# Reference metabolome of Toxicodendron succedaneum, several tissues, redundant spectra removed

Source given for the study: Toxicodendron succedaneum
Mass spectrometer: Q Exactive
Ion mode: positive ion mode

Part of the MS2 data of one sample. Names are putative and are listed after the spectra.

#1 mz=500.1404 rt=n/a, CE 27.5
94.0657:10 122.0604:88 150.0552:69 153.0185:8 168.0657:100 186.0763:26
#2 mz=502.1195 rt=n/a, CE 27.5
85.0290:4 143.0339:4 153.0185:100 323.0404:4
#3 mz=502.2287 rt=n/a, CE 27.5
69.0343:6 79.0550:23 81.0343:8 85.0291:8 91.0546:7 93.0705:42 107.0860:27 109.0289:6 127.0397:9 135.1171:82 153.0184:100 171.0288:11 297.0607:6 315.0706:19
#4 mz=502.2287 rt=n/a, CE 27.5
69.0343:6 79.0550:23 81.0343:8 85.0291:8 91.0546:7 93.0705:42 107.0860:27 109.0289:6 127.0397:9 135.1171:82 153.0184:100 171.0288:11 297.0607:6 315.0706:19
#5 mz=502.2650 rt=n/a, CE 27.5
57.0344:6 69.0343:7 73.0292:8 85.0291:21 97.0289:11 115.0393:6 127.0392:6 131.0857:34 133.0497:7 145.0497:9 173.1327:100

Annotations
1 (500.1404): The ion is best explained as C21H26NO13+.
Assigned peaks: 150.0552 C8H8NO2+ | 153.0185 C7H5O4+ | 168.0657 C8H10NO3+ | 186.0763 C8H12NO4+
2 (502.1195): C20H24NO14+; most likely C20H20O14 as [M+NH4]+. No structure assigned. Class: Tannins.
Assigned peaks: 153.0185 C7H5O4+ | 323.0404 C14H11O9+
3 (502.2287): C23H36NO11+; most likely C23H32O11 as [M+NH4]+. No structure assigned.
Assigned peaks: 69.0343 C4H5O+ | 79.0550 C6H7+ | 81.0343 C5H5O+ | 85.0291 C4H5O2+ | 91.0546 C7H7+ | 93.0705 C7H9+ | 107.0860 C8H11+ | 109.0289 C6H5O2+ | 127.0397 C6H7O3+ | 135.1171 C10H15+ | 153.0184 C7H5O4+ | 171.0288 C7H7O5+ | 297.0607 C13H13O8+ | 315.0706 C13H15O9+
4 (502.2287): C23H36NO11+; most likely C23H32O11 as [M+NH4]+. No structure assigned.
Assigned peaks: 69.0343 C4H5O+ | 79.0550 C6H7+ | 81.0343 C5H5O+ | 85.0291 C4H5O2+ | 91.0546 C7H7+ | 93.0705 C7H9+ | 107.0860 C8H11+ | 109.0289 C6H5O2+ | 127.0397 C6H7O3+ | 135.1171 C10H15+ | 153.0184 C7H5O4+ | 171.0288 C7H7O5+ | 297.0607 C13H13O8+ | 315.0706 C13H15O9+
5 (502.2650): C24H40NO10+; most likely C24H36O10 as [M+NH4]+. No structure assigned.
Assigned peaks: 57.0344 C3H5O+ | 69.0343 C4H5O+ | 73.0292 C3H5O2+ | 85.0291 C4H5O2+ | 97.0289 C5H5O2+ | 115.0393 C5H7O3+ | 127.0392 C6H7O3+ | 131.0857 C10H11+ | 133.0497 C5H9O4+ | 145.0497 C6H9O4+ | 173.1327 C13H17+
